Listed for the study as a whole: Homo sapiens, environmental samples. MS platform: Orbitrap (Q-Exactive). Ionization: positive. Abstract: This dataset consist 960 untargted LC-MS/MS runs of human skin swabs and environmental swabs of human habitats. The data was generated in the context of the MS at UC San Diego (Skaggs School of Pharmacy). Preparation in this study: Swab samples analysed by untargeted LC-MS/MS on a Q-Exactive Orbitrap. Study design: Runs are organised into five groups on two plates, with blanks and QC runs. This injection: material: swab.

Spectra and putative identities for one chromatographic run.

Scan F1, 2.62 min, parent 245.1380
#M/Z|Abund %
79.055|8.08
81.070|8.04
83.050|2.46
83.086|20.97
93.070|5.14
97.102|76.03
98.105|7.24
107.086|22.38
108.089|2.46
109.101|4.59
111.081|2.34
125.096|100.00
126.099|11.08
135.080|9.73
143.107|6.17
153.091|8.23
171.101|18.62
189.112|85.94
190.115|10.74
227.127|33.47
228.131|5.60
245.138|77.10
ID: Ion formula C12H21O5+; adduct and structure open.
Peak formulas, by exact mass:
  m/z 245.138 precursor
  m/z 227.127 C12H19O4+ (loss of H2O)
  m/z 189.112 C9H17O4+ (loss of C3H4O)
  m/z 171.101 C9H15O3+ (loss of C3H6O2)
  m/z 153.091 C9H13O2+ (loss of C3H8O3)
  m/z 143.107 C8H15O2+
  m/z 109.101 C8H13+
  m/z 107.086 C8H11+
  m/z 97.102 C7H13+
  m/z 93.070 C7H9+
  m/z 83.086 C6H11+
  m/z 81.070 C6H9+
  m/z 79.055 C6H7+

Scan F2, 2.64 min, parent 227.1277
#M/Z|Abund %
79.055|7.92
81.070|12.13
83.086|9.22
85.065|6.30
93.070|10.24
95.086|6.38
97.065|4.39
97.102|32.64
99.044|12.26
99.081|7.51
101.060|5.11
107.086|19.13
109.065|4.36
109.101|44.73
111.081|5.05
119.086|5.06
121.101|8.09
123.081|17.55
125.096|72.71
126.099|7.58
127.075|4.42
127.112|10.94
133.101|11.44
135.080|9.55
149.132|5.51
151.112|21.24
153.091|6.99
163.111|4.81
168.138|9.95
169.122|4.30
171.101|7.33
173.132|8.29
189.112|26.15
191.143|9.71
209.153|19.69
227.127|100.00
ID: Ion formula C12H19O4+; adduct and structure open.
Peak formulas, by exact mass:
  m/z 227.127 precursor
  m/z 189.112 C9H17O4+ (loss of C3H2)
  m/z 171.101 C9H15O3+ (loss of C3H4O)
  m/z 169.122 C10H17O2+ (loss of C2H2O2)
  m/z 163.111 C11H15O+ (loss of CH2O2 + H2O)
  m/z 153.091 C9H13O2+ (loss of C3H6O2)
  m/z 151.112 C10H15O+ (loss of C2H4O3)
  m/z 149.132 C11H17+ (loss of CH2O4)
  m/z 133.101 C10H13+ (loss of C2H6O4)
  m/z 127.112 C8H15O+
  m/z 127.075 C7H11O2+
  m/z 119.086 C9H11+
  m/z 111.081 C7H11O+
  m/z 109.101 C8H13+
  m/z 109.065 C7H9O+
  m/z 107.086 C8H11+
  m/z 101.060 C5H9O2+
  m/z 99.081 C6H11O+
  m/z 99.044 C5H7O2+
  m/z 97.102 C7H13+
  m/z 97.065 C6H9O+
  m/z 95.086 C7H11+
  m/z 93.070 C7H9+
  m/z 85.065 C5H9O+
  m/z 83.086 C6H11+
  m/z 81.070 C6H9+
  m/z 79.055 C6H7+

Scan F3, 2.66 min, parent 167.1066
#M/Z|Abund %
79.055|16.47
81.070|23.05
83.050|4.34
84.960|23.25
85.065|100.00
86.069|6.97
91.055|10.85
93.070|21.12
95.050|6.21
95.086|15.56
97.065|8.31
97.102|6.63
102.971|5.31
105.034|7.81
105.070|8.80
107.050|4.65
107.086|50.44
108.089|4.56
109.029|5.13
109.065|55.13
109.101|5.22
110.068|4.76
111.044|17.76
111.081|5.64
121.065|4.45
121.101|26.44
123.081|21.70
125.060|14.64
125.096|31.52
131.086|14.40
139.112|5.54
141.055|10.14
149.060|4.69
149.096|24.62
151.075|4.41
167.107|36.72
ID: Ion formula C10H15O2+; adduct and structure open.
Peak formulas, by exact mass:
  m/z 167.107 precursor
  m/z 151.075 C9H11O2+ (loss of CH4)
  m/z 149.096 C10H13O+ (loss of H2O)
  m/z 139.112 C9H15O+ (loss of CO)
  m/z 131.086 C10H11+ (loss of 2 H2O)
  m/z 125.060 C7H9O2+ (loss of C3H6)
  m/z 121.065 C8H9O+ (loss of C2H6O)
  m/z 111.081 C7H11O+ (loss of C3H4O)
  m/z 111.044 C6H7O2+ (loss of C4H8)
  m/z 109.101 C8H13+ (loss of C2H2O2)
  m/z 109.065 C7H9O+ (loss of C3H6O)
  m/z 109.029 C6H5O2+ (loss of C4H10)
  m/z 107.086 C8H11+ (loss of C2H4O2)
  m/z 107.050 C7H7O+ (loss of C3H8O)
  m/z 105.070 C8H9+ (loss of C2H6O2)
  m/z 105.034 C7H5O+ (loss of C3H10O)
  m/z 97.102 C7H13+ (loss of C3H2O2)
  m/z 97.065 C6H9O+ (loss of C4H6O)
  m/z 95.086 C7H11+ (loss of C3H4O2)
  m/z 95.050 C6H7O+ (loss of C4H8O)
  m/z 93.070 C7H9+ (loss of C3H6O2)
  m/z 91.055 C7H7+ (loss of C3H8O2)
  m/z 85.065 C5H9O+ (loss of C5H6O)
  m/z 83.050 C5H7O+ (loss of C5H8O)
  m/z 81.070 C6H9+ (loss of C4H6O2)
  m/z 79.055 C6H7+ (loss of C4H8O2)

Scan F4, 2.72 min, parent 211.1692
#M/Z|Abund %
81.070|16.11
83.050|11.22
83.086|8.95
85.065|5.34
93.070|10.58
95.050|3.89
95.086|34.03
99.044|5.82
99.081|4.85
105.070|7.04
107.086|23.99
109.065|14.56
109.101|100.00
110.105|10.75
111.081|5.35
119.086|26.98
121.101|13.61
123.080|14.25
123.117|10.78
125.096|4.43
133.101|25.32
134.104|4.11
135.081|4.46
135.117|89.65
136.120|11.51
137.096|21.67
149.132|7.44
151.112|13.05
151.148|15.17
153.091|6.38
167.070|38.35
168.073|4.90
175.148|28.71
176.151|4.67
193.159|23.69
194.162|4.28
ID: Ion formula C13H23O2+; adduct and structure open.
Peak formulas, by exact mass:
  m/z 193.159 C13H21O+ (loss of H2O)
  m/z 175.148 C13H19+ (loss of 2 H2O)
  m/z 153.091 C9H13O2+ (loss of C4H10)
  m/z 151.148 C11H19+ (loss of C2H4O2)
  m/z 151.112 C10H15O+ (loss of C3H8O)
  m/z 149.132 C11H17+ (loss of C2H6O2)
  m/z 137.096 C9H13O+ (loss of C4H10O)
  m/z 135.117 C10H15+ (loss of C3H8O2)
  m/z 133.101 C10H13+ (loss of C3H10O2)
  m/z 123.117 C9H15+ (loss of C4H8O2)
  m/z 111.081 C7H11O+
  m/z 109.101 C8H13+
  m/z 109.065 C7H9O+
  m/z 107.086 C8H11+
  m/z 105.070 C8H9+
  m/z 99.081 C6H11O+
  m/z 99.044 C5H7O2+
  m/z 95.086 C7H11+
  m/z 93.070 C7H9+
  m/z 85.065 C5H9O+
  m/z 83.086 C6H11+
  m/z 83.050 C5H7O+
  m/z 81.070 C6H9+

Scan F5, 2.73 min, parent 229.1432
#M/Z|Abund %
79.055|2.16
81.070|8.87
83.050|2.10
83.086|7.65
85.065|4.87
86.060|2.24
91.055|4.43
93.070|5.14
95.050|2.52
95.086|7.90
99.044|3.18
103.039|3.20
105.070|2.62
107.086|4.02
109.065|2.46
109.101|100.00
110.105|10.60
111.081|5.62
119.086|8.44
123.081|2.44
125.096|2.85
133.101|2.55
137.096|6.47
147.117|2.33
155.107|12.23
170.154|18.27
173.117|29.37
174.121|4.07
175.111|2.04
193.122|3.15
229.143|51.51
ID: C12H21O4+; most likely C12H20O4 as [M+H]+. No structure assigned.
Peak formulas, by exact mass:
  m/z 229.143 precursor
  m/z 173.117 C9H17O3+ (loss of C3H4O)
  m/z 155.107 C9H15O2+ (loss of C3H6O2)
  m/z 137.096 C9H13O+ (loss of C3H8O3)
  m/z 119.086 C9H11+
  m/z 111.081 C7H11O+
  m/z 109.101 C8H13+
  m/z 107.086 C8H11+
  m/z 95.086 C7H11+
  m/z 93.070 C7H9+
  m/z 91.055 C7H7+
  m/z 85.065 C5H9O+
  m/z 83.086 C6H11+
  m/z 81.070 C6H9+

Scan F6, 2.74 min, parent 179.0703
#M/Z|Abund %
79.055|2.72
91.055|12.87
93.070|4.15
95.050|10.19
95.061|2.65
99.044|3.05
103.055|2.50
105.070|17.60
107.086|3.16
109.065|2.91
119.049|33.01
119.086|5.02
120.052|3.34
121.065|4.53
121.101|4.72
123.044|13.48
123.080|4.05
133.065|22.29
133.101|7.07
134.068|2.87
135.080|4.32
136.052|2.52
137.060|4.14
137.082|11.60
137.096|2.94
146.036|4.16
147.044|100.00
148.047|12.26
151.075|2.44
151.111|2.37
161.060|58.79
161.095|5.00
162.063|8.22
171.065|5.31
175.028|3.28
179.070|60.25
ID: Tentative: Coniferyl aldehyde (C10H10O3, [M+H]+), COc1cc(C=CC=O)ccc1O, or a close isomer.
Peak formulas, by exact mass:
  m/z 179.070 precursor
  m/z 161.060 C10H9O2+ (loss of H2O)
  m/z 151.075 C9H11O2+ (loss of CO)
  m/z 147.044 C9H7O2+ (loss of CH4O)
  m/z 137.060 C8H9O2+ (loss of C2H2O)
  m/z 133.065 C9H9O+ (loss of CH2O2)
  m/z 123.044 C7H7O2+ (loss of C3H4O)
  m/z 121.065 C8H9O+ (loss of C2H2O2)
  m/z 119.049 C8H7O+ (loss of C2H4O2)
  m/z 109.065 C7H9O+ (loss of C3H2O2)
  m/z 105.070 C8H9+ (loss of C2H2O3)
  m/z 103.055 C8H7+ (loss of C2H4O3)
  m/z 95.050 C6H7O+ (loss of C4H4O2)
  m/z 93.070 C7H9+ (loss of C3H2O3)
  m/z 91.055 C7H7+ (loss of C3H4O3)
  m/z 79.055 C6H7+

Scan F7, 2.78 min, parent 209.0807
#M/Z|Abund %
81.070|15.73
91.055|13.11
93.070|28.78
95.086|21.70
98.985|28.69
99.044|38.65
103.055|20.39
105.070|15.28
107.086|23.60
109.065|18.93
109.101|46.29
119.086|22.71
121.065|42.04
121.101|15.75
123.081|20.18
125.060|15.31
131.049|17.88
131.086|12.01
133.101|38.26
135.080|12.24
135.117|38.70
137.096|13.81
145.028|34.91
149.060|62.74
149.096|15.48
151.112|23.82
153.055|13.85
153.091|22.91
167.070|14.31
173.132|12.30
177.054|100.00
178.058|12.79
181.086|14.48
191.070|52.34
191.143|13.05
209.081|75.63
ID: Ion formula C11H13O4+; adduct and structure open.
Peak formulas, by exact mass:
  m/z 209.081 precursor
  m/z 191.070 C11H11O3+ (loss of H2O)
  m/z 181.086 C10H13O3+ (loss of CO)
  m/z 177.054 C10H9O3+ (loss of CH4O)
  m/z 167.070 C9H11O3+ (loss of C2H2O)
  m/z 153.091 C9H13O2+ (loss of C2O2)
  m/z 153.055 C8H9O3+ (loss of C3H4O)
  m/z 149.060 C9H9O2+ (loss of C2H4O2)
  m/z 145.028 C9H5O2+ (loss of C2H8O2)
  m/z 137.096 C9H13O+ (loss of C2O3)
  m/z 131.086 C10H11+ (loss of CH2O4)
  m/z 131.049 C9H7O+ (loss of C2H6O3)
  m/z 125.060 C7H9O2+ (loss of C4H4O2)
  m/z 121.065 C8H9O+ (loss of C3H4O3)
  m/z 119.086 C9H11+ (loss of C2H2O4)
  m/z 109.101 C8H13+ (loss of C3O4)
  m/z 109.065 C7H9O+
  m/z 107.086 C8H11+
  m/z 105.070 C8H9+
  m/z 103.055 C8H7+
  m/z 99.044 C5H7O2+
  m/z 95.086 C7H11+
  m/z 93.070 C7H9+
  m/z 91.055 C7H7+
  m/z 81.070 C6H9+

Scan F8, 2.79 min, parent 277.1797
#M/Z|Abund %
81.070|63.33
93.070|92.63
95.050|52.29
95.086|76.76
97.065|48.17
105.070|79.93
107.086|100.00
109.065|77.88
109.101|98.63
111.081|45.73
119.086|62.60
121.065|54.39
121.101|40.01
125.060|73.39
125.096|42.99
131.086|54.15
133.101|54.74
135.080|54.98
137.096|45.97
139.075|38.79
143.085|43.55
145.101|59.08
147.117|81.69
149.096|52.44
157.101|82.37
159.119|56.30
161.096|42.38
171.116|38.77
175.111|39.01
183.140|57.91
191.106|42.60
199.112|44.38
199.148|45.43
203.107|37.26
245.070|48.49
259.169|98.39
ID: Unknown.

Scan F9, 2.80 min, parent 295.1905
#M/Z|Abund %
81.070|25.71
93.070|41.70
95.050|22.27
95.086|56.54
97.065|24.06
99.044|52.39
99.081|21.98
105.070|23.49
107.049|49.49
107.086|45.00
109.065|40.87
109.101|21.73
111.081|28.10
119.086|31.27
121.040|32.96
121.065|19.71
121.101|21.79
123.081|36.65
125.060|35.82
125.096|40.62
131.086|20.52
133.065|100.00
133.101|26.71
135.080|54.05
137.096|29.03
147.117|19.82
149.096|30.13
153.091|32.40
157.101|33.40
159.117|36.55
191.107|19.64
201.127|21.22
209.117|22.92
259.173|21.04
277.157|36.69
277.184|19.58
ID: C17H27O4+; most likely C17H26O4 as [M+H]+. No structure assigned.
Peak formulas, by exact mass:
  m/z 209.117 C12H17O3+ (loss of C5H10O)
  m/z 201.127 C14H17O+ (loss of C3H10O3)
  m/z 191.107 C12H15O2+
  m/z 159.117 C12H15+
  m/z 157.101 C12H13+
  m/z 153.091 C9H13O2+
  m/z 149.096 C10H13O+
  m/z 147.117 C11H15+
  m/z 137.096 C9H13O+
  m/z 133.101 C10H13+
  m/z 133.065 C9H9O+
  m/z 131.086 C10H11+
  m/z 125.060 C7H9O2+
  m/z 121.065 C8H9O+
  m/z 119.086 C9H11+
  m/z 111.081 C7H11O+
  m/z 109.101 C8H13+
  m/z 109.065 C7H9O+
  m/z 107.086 C8H11+
  m/z 107.049 C7H7O+
  m/z 105.070 C8H9+
  m/z 99.081 C6H11O+
  m/z 99.044 C5H7O2+
  m/z 97.065 C6H9O+
  m/z 95.086 C7H11+
  m/z 95.050 C6H7O+
  m/z 93.070 C7H9+
  m/z 81.070 C6H9+

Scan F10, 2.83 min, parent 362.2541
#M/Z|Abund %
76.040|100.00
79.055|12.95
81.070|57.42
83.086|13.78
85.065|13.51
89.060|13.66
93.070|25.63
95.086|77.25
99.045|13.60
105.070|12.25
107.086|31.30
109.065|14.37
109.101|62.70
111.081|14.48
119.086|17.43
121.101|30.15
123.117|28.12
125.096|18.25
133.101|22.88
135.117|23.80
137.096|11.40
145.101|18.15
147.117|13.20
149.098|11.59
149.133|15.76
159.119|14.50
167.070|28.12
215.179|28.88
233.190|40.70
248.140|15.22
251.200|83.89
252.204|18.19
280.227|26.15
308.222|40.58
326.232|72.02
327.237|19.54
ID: C18H36NO6+; most likely C18H35NO6 as [M+H]+. No structure assigned. Likely class: Carboxylic acids and derivatives.
Peak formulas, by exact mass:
  m/z 326.232 C18H32NO4+ (loss of 2 H2O)
  m/z 308.222 C18H30NO3+ (loss of 3 H2O)
  m/z 280.227 C17H30NO2+ (loss of CH6O4)
  m/z 251.200 C16H27O2+
  m/z 248.140 C15H20O3+•
  m/z 233.190 C16H25O+
  m/z 215.179 C16H23+
  m/z 167.070 C9H11O3+
  m/z 149.133 C11H17+
  m/z 147.117 C11H15+
  m/z 145.101 C11H13+
  m/z 137.096 C9H13O+
  m/z 135.117 C10H15+
  m/z 133.101 C10H13+
  m/z 123.117 C9H15+
  m/z 119.086 C9H11+
  m/z 111.081 C7H11O+
  m/z 109.101 C8H13+
  m/z 109.065 C7H9O+
  m/z 107.086 C8H11+
  m/z 105.070 C8H9+
  m/z 99.045 C5H7O2+
  m/z 95.086 C7H11+
  m/z 93.070 C7H9+
  m/z 89.060 C4H9O2+
  m/z 85.065 C5H9O+
  m/z 83.086 C6H11+
  m/z 81.070 C6H9+
  m/z 79.055 C6H7+
  m/z 76.040 C2H6NO2+
Chance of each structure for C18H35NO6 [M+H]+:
  0.16 O=C(O)CNC(=O)CCCCCCCC(O)C(O)CCCCCCO (in silico)
  0.84 not listed

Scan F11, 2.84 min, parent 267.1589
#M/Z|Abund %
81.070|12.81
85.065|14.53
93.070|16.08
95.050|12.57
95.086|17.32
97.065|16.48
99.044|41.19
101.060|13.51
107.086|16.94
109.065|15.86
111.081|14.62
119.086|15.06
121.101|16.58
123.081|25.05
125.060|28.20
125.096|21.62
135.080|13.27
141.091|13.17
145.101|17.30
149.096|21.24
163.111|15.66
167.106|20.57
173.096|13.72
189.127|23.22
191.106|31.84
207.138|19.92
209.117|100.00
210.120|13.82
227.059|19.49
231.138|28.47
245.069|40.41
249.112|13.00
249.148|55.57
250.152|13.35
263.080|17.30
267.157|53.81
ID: Not annotated.

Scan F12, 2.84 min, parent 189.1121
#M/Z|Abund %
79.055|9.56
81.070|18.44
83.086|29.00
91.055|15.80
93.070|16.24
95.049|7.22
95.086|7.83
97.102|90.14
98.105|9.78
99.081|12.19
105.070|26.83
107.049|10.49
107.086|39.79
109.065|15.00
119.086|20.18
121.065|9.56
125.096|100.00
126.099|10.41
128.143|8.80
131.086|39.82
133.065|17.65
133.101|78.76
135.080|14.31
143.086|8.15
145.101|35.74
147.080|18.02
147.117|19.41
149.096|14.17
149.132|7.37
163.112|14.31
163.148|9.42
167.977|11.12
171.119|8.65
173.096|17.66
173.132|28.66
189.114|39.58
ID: C9H17O4+; most likely C9H16O4 as [M+H]+. No structure assigned.
Peak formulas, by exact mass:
  m/z 189.114 precursor
  m/z 121.065 C8H9O+ (loss of CH8O3)
  m/z 109.065 C7H9O+ (loss of C2H8O3)
  m/z 107.086 C8H11+ (loss of CH6O4)
  m/z 107.049 C7H7O+ (loss of C2H10O3)
  m/z 105.070 C8H9+ (loss of CH8O4)
  m/z 99.081 C6H11O+ (loss of C3H6O3)
  m/z 97.102 C7H13+ (loss of C2H4O4)
  m/z 95.086 C7H11+ (loss of C2H6O4)
  m/z 95.049 C6H7O+ (loss of C3H10O3)
  m/z 93.070 C7H9+ (loss of C2H8O4)
  m/z 91.055 C7H7+ (loss of C2H10O4)
  m/z 83.086 C6H11+
  m/z 81.070 C6H9+
  m/z 79.055 C6H7+
Chance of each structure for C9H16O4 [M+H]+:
  0.28 Azelaic acid, O=C(O)CCCCCCCC(=O)O
  0.72 not listed

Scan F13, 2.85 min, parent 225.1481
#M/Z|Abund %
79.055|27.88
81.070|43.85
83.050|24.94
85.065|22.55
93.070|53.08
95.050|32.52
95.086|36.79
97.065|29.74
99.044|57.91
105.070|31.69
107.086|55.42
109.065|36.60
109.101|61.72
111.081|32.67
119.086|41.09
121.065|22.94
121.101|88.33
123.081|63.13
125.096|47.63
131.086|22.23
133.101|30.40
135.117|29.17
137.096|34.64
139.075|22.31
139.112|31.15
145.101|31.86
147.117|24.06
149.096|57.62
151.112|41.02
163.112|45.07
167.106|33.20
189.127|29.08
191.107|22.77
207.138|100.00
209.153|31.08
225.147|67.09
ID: Unknown.

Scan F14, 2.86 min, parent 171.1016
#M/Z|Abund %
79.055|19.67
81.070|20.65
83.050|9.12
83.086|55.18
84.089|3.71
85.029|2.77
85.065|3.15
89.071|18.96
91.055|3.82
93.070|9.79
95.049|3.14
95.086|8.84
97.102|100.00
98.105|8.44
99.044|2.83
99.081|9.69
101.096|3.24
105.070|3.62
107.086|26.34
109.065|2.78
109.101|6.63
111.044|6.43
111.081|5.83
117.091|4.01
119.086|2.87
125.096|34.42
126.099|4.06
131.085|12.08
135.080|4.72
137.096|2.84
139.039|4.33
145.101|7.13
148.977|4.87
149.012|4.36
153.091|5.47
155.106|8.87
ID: Ion formula C9H15O3+; adduct and structure open.
Peak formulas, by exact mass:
  m/z 153.091 C9H13O2+ (loss of H2O)
  m/z 117.091 C6H13O2+ (loss of C3H2O)
  m/z 111.081 C7H11O+ (loss of C2H4O2)
  m/z 111.044 C6H7O2+ (loss of C3H8O)
  m/z 109.101 C8H13+ (loss of CH2O3)
  m/z 107.086 C8H11+ (loss of CH2O2 + H2O)
  m/z 99.081 C6H11O+ (loss of C3H4O2)
  m/z 97.102 C7H13+ (loss of C2H2O3)
  m/z 95.086 C7H11+ (loss of C2H4O3)
  m/z 93.070 C7H9+ (loss of C2H6O3)
  m/z 83.086 C6H11+ (loss of C3H4O3)
  m/z 83.050 C5H7O+ (loss of C4H8O2)
  m/z 81.070 C6H9+ (loss of C3H6O3)
  m/z 79.055 C6H7+ (loss of C3H8O3)

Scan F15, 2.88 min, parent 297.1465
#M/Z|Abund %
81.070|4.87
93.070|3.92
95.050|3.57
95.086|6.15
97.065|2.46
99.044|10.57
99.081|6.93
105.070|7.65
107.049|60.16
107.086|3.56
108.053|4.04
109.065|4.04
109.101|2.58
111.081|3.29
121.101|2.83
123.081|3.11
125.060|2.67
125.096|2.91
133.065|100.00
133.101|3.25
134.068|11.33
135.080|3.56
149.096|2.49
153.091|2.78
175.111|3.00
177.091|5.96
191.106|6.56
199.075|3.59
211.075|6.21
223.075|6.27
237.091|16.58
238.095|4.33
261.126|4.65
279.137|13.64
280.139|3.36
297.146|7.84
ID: Ion formula C19H21O3+; adduct and structure open.
Peak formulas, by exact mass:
  m/z 297.146 precursor
  m/z 279.137 C19H19O2+ (loss of H2O)
  m/z 237.091 C16H13O2+ (loss of C3H8O)
  m/z 223.075 C15H11O2+ (loss of C4H10O)
  m/z 211.075 C14H11O2+ (loss of C5H10O)
  m/z 191.106 C12H15O2+
  m/z 177.091 C11H13O2+
  m/z 133.065 C9H9O+
  m/z 109.065 C7H9O+
  m/z 107.049 C7H7O+
  m/z 105.070 C8H9+
  m/z 99.081 C6H11O+
  m/z 99.044 C5H7O2+
  m/z 95.086 C7H11+
  m/z 81.070 C6H9+

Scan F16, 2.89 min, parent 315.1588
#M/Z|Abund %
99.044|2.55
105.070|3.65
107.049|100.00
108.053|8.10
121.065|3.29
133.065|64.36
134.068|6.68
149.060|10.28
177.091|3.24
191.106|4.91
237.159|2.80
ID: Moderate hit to Platyphyllonol, O=C(CCc1ccc(O)cc1)CC(O)CCc1ccc(O)cc1; C19H22O4 as [M+H]+. The formula is firmer than the structure.
Peak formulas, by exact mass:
  m/z 133.065 C9H9O+
  m/z 121.065 C8H9O+
  m/z 107.049 C7H7O+
  m/z 105.070 C8H9+

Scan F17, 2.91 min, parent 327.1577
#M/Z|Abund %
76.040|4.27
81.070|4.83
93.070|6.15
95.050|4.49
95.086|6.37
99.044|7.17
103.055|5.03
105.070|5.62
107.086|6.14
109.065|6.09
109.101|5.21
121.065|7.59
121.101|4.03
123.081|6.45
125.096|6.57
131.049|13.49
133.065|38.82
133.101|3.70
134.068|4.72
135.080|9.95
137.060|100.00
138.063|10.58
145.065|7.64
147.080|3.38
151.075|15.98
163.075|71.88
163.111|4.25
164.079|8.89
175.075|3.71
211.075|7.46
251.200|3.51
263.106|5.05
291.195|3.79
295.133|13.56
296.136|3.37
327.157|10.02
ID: Ion formula C20H23O4+; adduct and structure open.
Peak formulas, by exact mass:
  m/z 327.157 precursor
  m/z 295.133 C19H19O3+ (loss of CH4O)
  m/z 263.106 C18H15O2+ (loss of C2H8O2)
  m/z 211.075 C14H11O2+
  m/z 163.111 C11H15O+
  m/z 163.075 C10H11O2+
  m/z 151.075 C9H11O2+
  m/z 145.065 C10H9O+
  m/z 137.060 C8H9O2+
  m/z 133.065 C9H9O+
  m/z 131.049 C9H7O+
  m/z 121.065 C8H9O+
  m/z 109.101 C8H13+
  m/z 109.065 C7H9O+
  m/z 107.086 C8H11+
  m/z 105.070 C8H9+
  m/z 103.055 C8H7+
  m/z 99.044 C5H7O2+
  m/z 95.086 C7H11+
  m/z 95.050 C6H7O+
  m/z 93.070 C7H9+
  m/z 81.070 C6H9+

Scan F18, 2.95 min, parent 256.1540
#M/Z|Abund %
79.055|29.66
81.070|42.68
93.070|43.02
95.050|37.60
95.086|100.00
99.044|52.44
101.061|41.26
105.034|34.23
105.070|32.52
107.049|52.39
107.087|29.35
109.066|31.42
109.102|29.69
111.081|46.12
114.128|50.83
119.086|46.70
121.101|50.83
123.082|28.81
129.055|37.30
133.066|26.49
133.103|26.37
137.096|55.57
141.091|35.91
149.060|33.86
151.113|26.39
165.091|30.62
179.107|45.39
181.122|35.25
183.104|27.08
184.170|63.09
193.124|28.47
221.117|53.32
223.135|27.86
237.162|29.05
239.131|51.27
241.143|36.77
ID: Ion formula C13H22NO4+; adduct and structure open.
Peak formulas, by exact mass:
  m/z 221.117 C13H17O3+ (loss of H2O + NH3)
  m/z 184.170 C11H22NO+ (loss of C2O3)
  m/z 183.104 C13H13N+•
  m/z 181.122 C11H17O2+ (loss of C2H5NO2)
  m/z 179.107 C11H15O2+ (loss of C2H7NO2)
  m/z 165.091 C10H13O2+ (loss of C3H9NO2)
  m/z 141.091 C8H13O2+
  m/z 137.096 C9H13O+
  m/z 129.055 C6H9O3+
  m/z 119.086 C9H11+
  m/z 111.081 C7H11O+
  m/z 109.102 C8H13+
  m/z 107.049 C7H7O+
  m/z 105.070 C8H9+
  m/z 105.034 C7H5O+
  m/z 99.044 C5H7O2+
  m/z 95.086 C7H11+
  m/z 95.050 C6H7O+
  m/z 93.070 C7H9+
  m/z 81.070 C6H9+
  m/z 79.055 C6H7+
